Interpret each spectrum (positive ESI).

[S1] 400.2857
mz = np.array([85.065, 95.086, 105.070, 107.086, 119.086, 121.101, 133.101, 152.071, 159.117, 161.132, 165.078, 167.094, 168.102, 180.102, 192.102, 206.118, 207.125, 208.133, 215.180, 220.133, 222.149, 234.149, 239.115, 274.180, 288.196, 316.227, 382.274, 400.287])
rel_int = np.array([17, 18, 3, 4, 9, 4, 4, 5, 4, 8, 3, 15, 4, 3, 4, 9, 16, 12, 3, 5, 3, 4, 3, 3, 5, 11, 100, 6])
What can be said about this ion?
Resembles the [M+H]+ spectrum of Piericidin-A1-CD (CC=C(C)C(O)C(C)C=C(C)C=CCC(C)=CCc1[nH]c(OC)c(OC)c(=O)c1C, m/z 416.2795); the precursor differs by -O. Ion C25H38NO3+, neutral C25H37NO3. The scaffold is a hypothesis. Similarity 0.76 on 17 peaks. RT 5.9 min.
Peaks: 400.287: C25H38NO3+ precursor; 382.274: C25H36NO2+ (loss of H2O); 316.227: C20H30NO2+ (loss of C5H8O); 288.196: C18H26NO2+ (loss of C7H12O); 274.180: C17H24NO2+ (loss of C8H14O); 234.149: C14H20NO2+ (loss of C11H18O); 222.149: C13H20NO2+ (loss of C12H18O); 220.133: C13H18NO2+ (loss of C12H20O); 215.180: C16H23+ (loss of C9H15NO3); 208.133: C12H18NO2+ (loss of C13H20O); 207.125: C12H17NO2+•; 206.118: C12H16NO2+ (loss of C13H22O); 192.102: C11H14NO2+; 180.102: C10H14NO2+; 168.102: C9H14NO2+; 161.132: C12H17+; 159.117: C12H15+; 152.071: C8H10NO2+; 133.101: C10H13+; 121.101: C9H13+; 119.086: C9H11+; 107.086: C8H11+

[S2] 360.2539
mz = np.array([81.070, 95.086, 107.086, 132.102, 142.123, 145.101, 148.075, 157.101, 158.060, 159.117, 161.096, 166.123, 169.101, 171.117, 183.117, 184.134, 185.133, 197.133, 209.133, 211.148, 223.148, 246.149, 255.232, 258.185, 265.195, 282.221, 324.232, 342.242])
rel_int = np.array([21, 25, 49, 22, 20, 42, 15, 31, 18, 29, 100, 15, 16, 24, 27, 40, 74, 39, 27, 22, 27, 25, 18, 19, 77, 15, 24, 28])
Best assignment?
Likely formula C22H33NO3 ([M+H]+, ion C22H34NO3+). (p = 0.92). RT 5.9 min.
Peaks: 342.242: C22H32NO2+ (loss of H2O); 324.232: C22H30NO+ (loss of 2 H2O); 282.221: C20H28N+ (loss of C2H6O3); 265.195: C20H25+ (loss of C2H9NO3); 258.185: C17H24NO+ (loss of C5H10O2); 255.232: C16H31O2+ (loss of C6H3NO); 246.149: C15H20NO2+ (loss of C7H14O); 211.148: C16H19+ (loss of C6H15NO3); 197.133: C15H17+ (loss of C7H17NO3); 185.133: C14H17+ (loss of C8H17NO3); 184.134: C10H18NO2+ (loss of C12H16O); 183.117: C14H15+ (loss of C8H19NO3); 171.117: C13H15+ (loss of C9H19NO3); 169.101: C13H13+ (loss of C9H21NO3); 166.123: C10H16NO+ (loss of C12H18O2); 161.096: C11H13O+ (loss of C11H21NO2); 159.117: C12H15+; 158.060: C10H8NO+; 157.101: C12H13+; 148.075: C9H10NO+; 145.101: C11H13+; 142.123: C8H16NO+; 132.102: C6H14NO2+; 107.086: C8H11+; 95.086: C7H11+; 81.070: C6H9+

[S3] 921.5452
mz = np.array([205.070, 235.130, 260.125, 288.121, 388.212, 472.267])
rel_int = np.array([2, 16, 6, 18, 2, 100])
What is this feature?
Likely formula C25H39NO6 ([2M+Na]+, ion C50H78N2NaO12+). This ion alone may not settle the call. (p = 0.90). RT 5.9 min.
Peaks: 288.121: C14H19NNaO4+; 260.125: C13H19NNaO3+

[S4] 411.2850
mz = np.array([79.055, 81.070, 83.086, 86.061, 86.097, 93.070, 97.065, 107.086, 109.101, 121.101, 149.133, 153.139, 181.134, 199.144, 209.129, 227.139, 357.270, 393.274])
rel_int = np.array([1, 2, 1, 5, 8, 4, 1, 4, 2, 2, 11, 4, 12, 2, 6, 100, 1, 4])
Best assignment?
Best formula C22H38N2O5 as [M+H]+; not identified further. RT 6.0 min.
Peaks: 227.139: C11H19N2O3+ (loss of C11H20O2); 209.129: C11H17N2O2+; 181.134: C10H17N2O+; 153.139: C9H17N2+; 149.133: C11H17+; 86.097: C5H12N+; 86.061: C4H8NO+

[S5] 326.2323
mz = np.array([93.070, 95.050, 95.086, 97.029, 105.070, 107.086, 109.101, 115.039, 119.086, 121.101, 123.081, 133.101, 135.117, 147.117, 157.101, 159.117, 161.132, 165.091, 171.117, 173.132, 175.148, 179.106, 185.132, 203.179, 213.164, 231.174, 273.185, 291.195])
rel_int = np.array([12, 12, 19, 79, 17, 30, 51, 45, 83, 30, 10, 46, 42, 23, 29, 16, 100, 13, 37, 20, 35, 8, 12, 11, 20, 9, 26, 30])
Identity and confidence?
Likely formula C18H28O4 ([M+NH4]+, ion C18H32NO4+). (p = 0.96). RT 6.0 min.
Peaks: 291.195: C18H27O3+ (loss of H2O + NH3); 273.185: C18H25O2+ (loss of 2 H2O + NH3); 231.174: C16H23O+ (loss of C2H9NO3); 213.164: C16H21+ (loss of C2H11NO4); 203.179: C15H23+ (loss of C3H9NO4); 179.106: C11H15O2+ (loss of C7H17NO2); 175.148: C13H19+ (loss of C5H13NO4); 173.132: C13H17+ (loss of C5H15NO4); 171.117: C13H15+ (loss of C5H17NO4); 165.091: C10H13O2+ (loss of C8H19NO2); 161.132: C12H17+ (loss of C6H15NO4); 159.117: C12H15+ (loss of C6H17NO4); 157.101: C12H13+ (loss of C6H19NO4); 147.117: C11H15+ (loss of C7H17NO4); 135.117: C10H15+ (loss of C8H17NO4); 133.101: C10H13+ (loss of C8H19NO4); 123.081: C8H11O+; 121.101: C9H13+; 119.086: C9H11+; 115.039: C5H7O3+; 109.101: C8H13+; 107.086: C8H11+; 105.070: C8H9+; 97.029: C5H5O2+; 95.086: C7H11+; 95.050: C6H7O+; 93.070: C7H9+

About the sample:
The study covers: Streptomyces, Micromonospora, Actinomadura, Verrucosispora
Instrument: Q Exactive
Run details: strain: PTE-034; extract: ethyl acetate; method: Q Exactive, C18, positive mode; medium: medium A1; time: 7 days; material: bacterial culture crude extract
Project: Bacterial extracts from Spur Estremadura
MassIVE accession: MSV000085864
